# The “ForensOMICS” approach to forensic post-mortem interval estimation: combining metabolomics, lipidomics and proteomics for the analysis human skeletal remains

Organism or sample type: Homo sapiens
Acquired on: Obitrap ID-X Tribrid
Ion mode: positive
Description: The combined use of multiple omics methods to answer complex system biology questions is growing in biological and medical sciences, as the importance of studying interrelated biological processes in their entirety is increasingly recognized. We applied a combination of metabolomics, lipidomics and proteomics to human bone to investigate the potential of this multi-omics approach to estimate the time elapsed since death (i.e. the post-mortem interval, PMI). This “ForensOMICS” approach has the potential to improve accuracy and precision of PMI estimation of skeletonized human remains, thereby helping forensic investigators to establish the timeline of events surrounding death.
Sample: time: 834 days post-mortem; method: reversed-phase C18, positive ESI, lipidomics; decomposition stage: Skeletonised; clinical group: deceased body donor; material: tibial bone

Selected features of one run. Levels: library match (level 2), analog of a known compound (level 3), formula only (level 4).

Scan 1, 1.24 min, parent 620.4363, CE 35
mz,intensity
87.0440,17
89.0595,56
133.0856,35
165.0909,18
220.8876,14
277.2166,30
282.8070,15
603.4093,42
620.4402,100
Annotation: Ion C32H62NO10+, likely [M+NH4]+ of C32H58O10; structure open. Estimated probability 0.97.
Structure candidates for C32H58O10 [M+NH4]+, most likely first: Igepal CA, CC(C)(C)CC(C)(C)c1ccc(OCCOCCOCCOCCOCCOCCOCCOCCOCCO)cc1: 27%; CCCCCCCCc1ccc(OCCOCCOCCOCCOCCOCCOCCOCCOCCO)cc1: 25%; something else: 48%
Peak assignments: 87.0440 C4H7O2+; 89.0595 C4H9O2+; 165.0909 C10H13O2+; 277.2166 C18H29O2+; 603.4093 C32H59O10+; 620.4402 C32H62NO10+ (precursor)

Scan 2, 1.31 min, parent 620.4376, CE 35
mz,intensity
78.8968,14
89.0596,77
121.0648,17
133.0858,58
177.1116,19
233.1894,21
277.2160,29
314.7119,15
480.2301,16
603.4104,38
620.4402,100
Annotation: Ion C32H62NO10+, likely [M+NH4]+ of C32H58O10; structure open. Estimated probability 0.94.
Structure candidates for C32H58O10 [M+NH4]+, most likely first: Igepal CA, CC(C)(C)CC(C)(C)c1ccc(OCCOCCOCCOCCOCCOCCOCCOCCOCCO)cc1: 36%; CCCCCCCCc1ccc(OCCOCCOCCOCCOCCOCCOCCOCCOCCO)cc1: 17%; CCCCCCCCc1ccccc1OCCOCCOCCOCCOCCOCCOCCOCCOCCO: 3%; something else: 44%
Peak assignments: 89.0596 C4H9O2+; 121.0648 C8H9O+; 177.1116 C8H17O4+; 233.1894 C16H25O+; 277.2160 C18H29O2+; 603.4104 C32H59O10+; 620.4402 C32H62NO10+ (precursor)

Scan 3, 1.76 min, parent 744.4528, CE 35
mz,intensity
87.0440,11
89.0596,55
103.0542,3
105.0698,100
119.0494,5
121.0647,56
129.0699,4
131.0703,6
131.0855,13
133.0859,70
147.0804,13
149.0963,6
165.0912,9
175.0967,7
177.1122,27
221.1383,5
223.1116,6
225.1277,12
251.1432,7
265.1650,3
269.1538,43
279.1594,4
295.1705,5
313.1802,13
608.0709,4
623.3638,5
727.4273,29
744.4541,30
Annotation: Ion C38H66NO13+, likely [M+NH4]+ of C38H62O13; structure open. Estimated probability 0.89.
Peak assignments: 87.0440 C4H7O2+; 89.0596 C4H9O2+; 105.0698 C8H9+; 119.0494 C8H7O+; 121.0647 C8H9O+; 129.0699 C10H9+; 131.0703 C6H11O3+; 131.0855 C10H11+; 147.0804 C10H11O+; 149.0963 C10H13O+; 165.0912 C10H13O2+; 175.0967 C8H15O4+; 177.1122 C8H17O4+; 221.1383 C10H21O5+; 223.1116 C16H15O+; 225.1277 C16H17O+; 251.1432 C18H19O+; 269.1538 C18H21O2+; 279.1594 C16H23O4+; 313.1802 C20H25O3+; 623.3638 C30H55O13+; 727.4273 C38H63O13+; 744.4541 C38H66NO13+ (precursor)

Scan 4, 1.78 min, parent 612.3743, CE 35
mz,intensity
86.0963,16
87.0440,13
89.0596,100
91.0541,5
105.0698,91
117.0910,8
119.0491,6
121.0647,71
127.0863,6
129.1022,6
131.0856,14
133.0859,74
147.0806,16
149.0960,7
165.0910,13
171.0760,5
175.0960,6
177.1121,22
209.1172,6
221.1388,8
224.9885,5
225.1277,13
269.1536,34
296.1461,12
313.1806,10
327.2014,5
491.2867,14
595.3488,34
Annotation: Ion formula C32H54NO10+; adduct and structure open. Estimated probability 0.90.
Peak assignments: 87.0440 C4H7O2+; 89.0596 C4H9O2+; 91.0541 C7H7+; 105.0698 C8H9+; 117.0910 C6H13O2+; 119.0491 C8H7O+; 121.0647 C8H9O+; 131.0856 C10H11+; 147.0806 C10H11O+; 149.0960 C10H13O+; 165.0910 C10H13O2+; 175.0960 C8H15O4+; 177.1121 C8H17O4+; 209.1172 C12H17O3+; 221.1388 C10H21O5+; 224.9885 C5H5O10+; 225.1277 C16H17O+; 269.1536 C18H21O2+; 313.1806 C20H25O3+; 327.2014 C14H31O8+; 491.2867 C24H43O10+; 595.3488 C32H51O10+

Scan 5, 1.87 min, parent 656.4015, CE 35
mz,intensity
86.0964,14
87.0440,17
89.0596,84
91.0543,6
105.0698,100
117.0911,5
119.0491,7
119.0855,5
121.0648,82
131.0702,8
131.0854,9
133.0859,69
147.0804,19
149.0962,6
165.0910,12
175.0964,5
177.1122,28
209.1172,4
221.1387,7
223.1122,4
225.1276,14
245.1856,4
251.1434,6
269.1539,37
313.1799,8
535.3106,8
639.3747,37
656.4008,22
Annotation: Ion C34H58NO11+, likely [M+NH4]+ of C34H54O11; structure open. Estimated probability 0.96.
Structure candidates for C34H54O11 [M+NH4]+, most likely first: CC(c1ccccc1)c1ccc(OCCOCCOCCOCCOCCOCCOCCOCCOCCOCCO)cc1 (in silico): 8%; CC(c1ccccc1)c1ccccc1OCCOCCOCCOCCOCCOCCOCCOCCOCCOCCO (in silico): 3%; something else: 89%
Peak assignments: 87.0440 C4H7O2+; 89.0596 C4H9O2+; 91.0543 C7H7+; 105.0698 C8H9+; 117.0911 C6H13O2+; 119.0491 C8H7O+; 119.0855 C9H11+; 121.0648 C8H9O+; 131.0702 C6H11O3+; 131.0854 C10H11+; 147.0804 C10H11O+; 149.0962 C10H13O+; 165.0910 C10H13O2+; 175.0964 C8H15O4+; 177.1122 C8H17O4+; 209.1172 C12H17O3+; 221.1387 C10H21O5+; 223.1122 C16H15O+; 225.1276 C16H17O+; 251.1434 C18H19O+; 269.1539 C18H21O2+; 313.1799 C20H25O3+; 535.3106 C26H47O11+; 639.3747 C34H55O11+; 656.4008 C34H58NO11+ (precursor)

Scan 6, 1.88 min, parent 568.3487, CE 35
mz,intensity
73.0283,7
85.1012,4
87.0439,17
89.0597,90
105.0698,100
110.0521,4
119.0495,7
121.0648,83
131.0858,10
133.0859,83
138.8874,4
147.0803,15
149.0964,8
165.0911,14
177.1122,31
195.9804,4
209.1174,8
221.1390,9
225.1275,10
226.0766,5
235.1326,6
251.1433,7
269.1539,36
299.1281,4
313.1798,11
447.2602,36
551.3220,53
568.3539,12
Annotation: Ion C30H50NO9+, likely [M+NH4]+ of C30H46O9; structure open. Estimated probability 0.88.
Structure candidates for C30H46O9 [M+NH4]+, most likely first: CC(c1ccccc1)c1ccc(OCCOCCOCCOCCOCCOCCOCCOCCO)cc1 (in silico): 10%; something else: 90%
Peak assignments: 73.0283 C3H5O2+; 85.1012 C6H13+; 87.0439 C4H7O2+; 89.0597 C4H9O2+; 105.0698 C8H9+; 119.0495 C8H7O+; 121.0648 C8H9O+; 131.0858 C10H11+; 147.0803 C10H11O+; 149.0964 C10H13O+; 165.0911 C10H13O2+; 177.1122 C8H17O4+; 209.1174 C12H17O3+; 221.1390 C10H21O5+; 225.1275 C16H17O+; 235.1326 C14H19O3+; 251.1433 C18H19O+; 269.1539 C18H21O2+; 299.1281 C18H19O4+; 447.2602 C22H39O9+; 551.3220 C30H47O9+; 568.3539 C30H50NO9+ (precursor)

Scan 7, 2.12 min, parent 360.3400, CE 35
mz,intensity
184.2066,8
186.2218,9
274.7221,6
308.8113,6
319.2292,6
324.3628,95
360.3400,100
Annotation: Not annotated.

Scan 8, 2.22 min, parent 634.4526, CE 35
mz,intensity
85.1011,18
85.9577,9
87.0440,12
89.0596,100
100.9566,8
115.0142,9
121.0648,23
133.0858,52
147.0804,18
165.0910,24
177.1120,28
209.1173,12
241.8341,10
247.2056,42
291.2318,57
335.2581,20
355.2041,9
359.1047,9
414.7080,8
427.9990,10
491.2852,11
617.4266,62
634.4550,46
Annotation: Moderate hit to Nonoxynol-9, CCCCCCCCCc1ccc(OCCOCCOCCOCCOCCOCCOCCOCCOCCO)cc1; C33H60O10 as [M+NH4]+. The formula is firmer than the structure. Compound class: Benzenoids / Phenol ethers.
Peak assignments: 85.1011 C6H13+; 87.0440 C4H7O2+; 89.0596 C4H9O2+; 121.0648 C8H9O+; 147.0804 C10H11O+; 165.0910 C10H13O2+; 177.1120 C8H17O4+; 209.1173 C12H17O3+; 247.2056 C17H27O+; 291.2318 C19H31O2+; 335.2581 C21H35O3+; 491.2852 C24H43O10+; 617.4266 C33H61O10+; 634.4550 C33H64NO10+ (precursor)

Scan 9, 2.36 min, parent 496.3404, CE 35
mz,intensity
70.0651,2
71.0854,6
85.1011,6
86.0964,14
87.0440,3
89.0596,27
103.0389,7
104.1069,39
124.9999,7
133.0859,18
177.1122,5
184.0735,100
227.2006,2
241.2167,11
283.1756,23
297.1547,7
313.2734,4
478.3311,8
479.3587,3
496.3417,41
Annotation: Tentative: LPC 16:0 (C24H50NO7P, [M+H]+). (lysophosphatidylcholine).
Peak assignments: 71.0854 C5H11+; 86.0964 C5H12N+; 104.1069 C5H14NO+; 124.9999 C2H6O4P+; 184.0735 C5H15NO4P+; 313.2734 C19H37O3+; 496.3417 C24H51NO7P+ (precursor)

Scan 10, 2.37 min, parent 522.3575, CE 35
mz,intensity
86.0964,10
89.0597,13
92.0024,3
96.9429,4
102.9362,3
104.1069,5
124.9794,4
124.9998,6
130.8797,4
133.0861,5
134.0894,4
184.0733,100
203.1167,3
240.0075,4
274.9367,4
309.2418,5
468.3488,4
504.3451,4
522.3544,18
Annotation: LPC 18:1, C26H52NO7P, [M+H]+; lysophosphatidylcholine by its class-specific fragments. The chain is known only by its carbons and double bonds.
Peak assignments: 86.0964 C5H12N+; 104.1069 C5H14NO+; 124.9998 C2H6O4P+; 184.0733 C5H15NO4P+; 309.2418 C19H33O3+; 504.3451 C26H51NO6P+; 522.3544 C26H53NO7P+ (precursor)

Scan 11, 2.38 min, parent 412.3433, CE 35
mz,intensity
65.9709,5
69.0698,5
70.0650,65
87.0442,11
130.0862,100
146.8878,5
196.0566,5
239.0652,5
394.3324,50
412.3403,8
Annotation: Best ion formula, uncertain: C24H46NO4+. Estimated probability 0.71.
Peak assignments: 69.0698 C5H9+; 70.0650 C4H8N+; 87.0442 C4H7O2+; 130.0862 C6H12NO2+; 394.3324 C24H44NO3+; 412.3403 C24H46NO4+ (precursor)

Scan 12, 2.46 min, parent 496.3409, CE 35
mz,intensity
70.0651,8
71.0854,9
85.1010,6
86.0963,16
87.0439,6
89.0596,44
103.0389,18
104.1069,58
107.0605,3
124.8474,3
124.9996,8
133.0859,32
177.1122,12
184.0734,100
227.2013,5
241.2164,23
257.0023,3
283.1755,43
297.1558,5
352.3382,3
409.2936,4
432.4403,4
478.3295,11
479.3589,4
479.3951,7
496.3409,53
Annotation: Ion formula C24H51NO7P+; adduct and structure open. Likely class: Glycerophospholipids. Estimated probability 0.99.
Peak assignments: 70.0651 C4H8N+; 71.0854 C5H11+; 85.1010 C6H13+; 86.0963 C5H12N+; 87.0439 C4H7O2+; 103.0389 C4H7O3+; 104.1069 C5H14NO+; 124.9996 C2H6O4P+; 184.0734 C5H15NO4P+; 227.2013 C14H27O2+; 241.2164 C15H29O2+; 478.3295 C24H49NO6P+; 496.3409 C24H51NO7P+ (precursor)

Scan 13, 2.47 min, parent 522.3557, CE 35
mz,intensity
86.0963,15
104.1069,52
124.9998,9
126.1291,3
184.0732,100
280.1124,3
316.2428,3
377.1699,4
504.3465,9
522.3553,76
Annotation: lysophosphatidylcholine; LPC 18:1; C26H52NO7P; [M+H]+.
Peak assignments: 86.0963 C5H12N+; 104.1069 C5H14NO+; 124.9998 C2H6O4P+; 184.0732 C5H15NO4P+; 522.3553 C26H53NO7P+ (precursor)

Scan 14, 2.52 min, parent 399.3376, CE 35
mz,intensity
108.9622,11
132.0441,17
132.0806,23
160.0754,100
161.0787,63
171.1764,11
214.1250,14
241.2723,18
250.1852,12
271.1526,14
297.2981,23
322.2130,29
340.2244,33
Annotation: Unknown.

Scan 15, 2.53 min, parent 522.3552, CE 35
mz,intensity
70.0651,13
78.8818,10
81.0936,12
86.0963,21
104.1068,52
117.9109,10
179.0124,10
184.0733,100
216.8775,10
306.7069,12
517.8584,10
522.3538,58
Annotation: [M+H]+ of LPC 18:1, C26H52NO7P (rule-based lipid annotation).
Peak assignments: 70.0651 C4H8N+; 86.0963 C5H12N+; 104.1068 C5H14NO+; 184.0733 C5H15NO4P+; 522.3538 C26H53NO7P+ (precursor)

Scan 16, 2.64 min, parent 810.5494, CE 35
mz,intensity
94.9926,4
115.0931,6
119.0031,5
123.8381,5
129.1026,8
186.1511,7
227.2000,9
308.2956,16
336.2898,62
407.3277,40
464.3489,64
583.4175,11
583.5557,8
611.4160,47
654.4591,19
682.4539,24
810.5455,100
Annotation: No confident match or formula.

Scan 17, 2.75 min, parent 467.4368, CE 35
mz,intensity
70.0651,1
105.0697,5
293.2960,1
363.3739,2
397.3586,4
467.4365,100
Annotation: Ion formula C32H55N2+; adduct and structure open. Likely class: Azoles. Estimated probability 0.95.
Peak assignments: 70.0651 C4H8N+; 105.0697 C8H9+; 293.2960 C19H37N2+; 363.3739 C24H47N2+; 397.3586 C27H45N2+; 467.4365 C32H55N2+ (precursor)

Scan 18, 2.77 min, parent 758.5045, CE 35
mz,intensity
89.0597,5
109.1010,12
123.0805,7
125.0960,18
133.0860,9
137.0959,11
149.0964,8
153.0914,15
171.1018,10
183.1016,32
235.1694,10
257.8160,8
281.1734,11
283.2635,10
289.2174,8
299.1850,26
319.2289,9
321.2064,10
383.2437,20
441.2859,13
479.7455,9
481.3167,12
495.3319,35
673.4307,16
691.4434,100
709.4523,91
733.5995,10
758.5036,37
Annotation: Ion C40H72NO12+, likely [M+NH4]+ of C40H68O12; structure open. Estimated probability 0.97.
Structure candidates for C40H68O12 [M+NH4]+, most likely first: COC1CC(CC2CCC(C)C(C(C)C(=O)O)O2)OC2(OC(C)(C3CCC(C)(C4OC(C(O)C(C)CC(C)C(O)C(=O)O)CC4C)O3)CC2C)C1C: 20%; CCC1(C2OC(C3OC(COC(C)=O)(OC)C(C)CC3C)CC2C)CCC(C2(C)CCC3(CC(O)C(C)C(C(C)C(OC)C(C)C(=O)OC)O3)O2)O1: 4%; something else: 76%
Peak assignments: 89.0597 C4H9O2+; 109.1010 C8H13+; 123.0805 C8H11O+; 125.0960 C8H13O+; 137.0959 C9H13O+; 149.0964 C10H13O+; 153.0914 C9H13O2+; 171.1018 C9H15O3+; 183.1016 C10H15O3+; 235.1694 C15H23O2+; 283.2635 C18H35O2+; 299.1850 C16H27O5+; 321.2064 C19H29O4+; 383.2437 C21H35O6+; 441.2859 C24H41O7+; 481.3167 C27H45O7+; 495.3319 C28H47O7+; 673.4307 C39H61O9+; 691.4434 C39H63O10+; 709.4523 C39H65O11+; 758.5036 C40H72NO12+ (precursor)

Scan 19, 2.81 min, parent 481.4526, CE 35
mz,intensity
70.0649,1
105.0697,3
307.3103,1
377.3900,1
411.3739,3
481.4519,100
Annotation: Ion formula C33H57N2+; adduct and structure open. Estimated probability 0.98.
Peak assignments: 70.0649 C4H8N+; 105.0697 C8H9+; 307.3103 C20H39N2+; 377.3900 C25H49N2+; 411.3739 C28H47N2+; 481.4519 C33H57N2+ (precursor)

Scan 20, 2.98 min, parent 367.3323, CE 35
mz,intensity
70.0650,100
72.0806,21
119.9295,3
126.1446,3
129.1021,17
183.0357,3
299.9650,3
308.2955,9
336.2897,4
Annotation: Ion formula C22H43N2O2+; adduct and structure open. Estimated probability 0.95.
Peak assignments: 70.0650 C4H8N+; 72.0806 C4H10N+; 129.1021 C6H13N2O+; 308.2955 C20H38NO+; 336.2897 C21H38NO2+

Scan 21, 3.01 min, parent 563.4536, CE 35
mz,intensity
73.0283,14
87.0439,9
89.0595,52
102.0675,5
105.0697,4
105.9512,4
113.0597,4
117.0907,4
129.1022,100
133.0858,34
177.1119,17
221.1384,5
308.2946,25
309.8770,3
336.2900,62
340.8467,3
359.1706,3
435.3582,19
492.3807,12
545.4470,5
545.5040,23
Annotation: Ion formula C32H59N4O4+; adduct and structure open. Estimated probability 0.91.
Peak assignments: 73.0283 C3H5O2+; 87.0439 C4H7O2+; 117.0907 C6H13O2+; 129.1022 C6H13N2O+; 308.2946 C20H38NO+; 336.2900 C21H38NO2+; 435.3582 C26H47N2O3+; 492.3807 C28H50N3O4+

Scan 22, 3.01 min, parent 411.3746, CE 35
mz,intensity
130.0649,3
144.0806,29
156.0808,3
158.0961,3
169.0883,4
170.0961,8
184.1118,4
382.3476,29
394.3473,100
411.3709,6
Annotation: Ion C28H47N2+, likely [M+H]+ of C28H46N2; structure open. Likely class: Indoles and derivatives. Estimated probability 0.94.
Structure candidates for C28H46N2 [M+H]+, most likely first: 1-heptadecyl-2,3,4,9-tetrahydro-1H-pyrido[3,4-b]indole, CCCCCCCCCCCCCCCCCC1NCCc2c1[nH]c1ccccc21: 45%; CCCCCCCCCCCCCCCCC1(C)NCCc2c1[nH]c1ccccc21 (in silico): 3%; something else: 52%
Peak assignments: 144.0806 C10H10N+; 170.0961 C12H12N+; 184.1118 C13H14N+; 382.3476 C27H44N+; 394.3473 C28H44N+; 411.3709 C28H47N2+ (precursor)
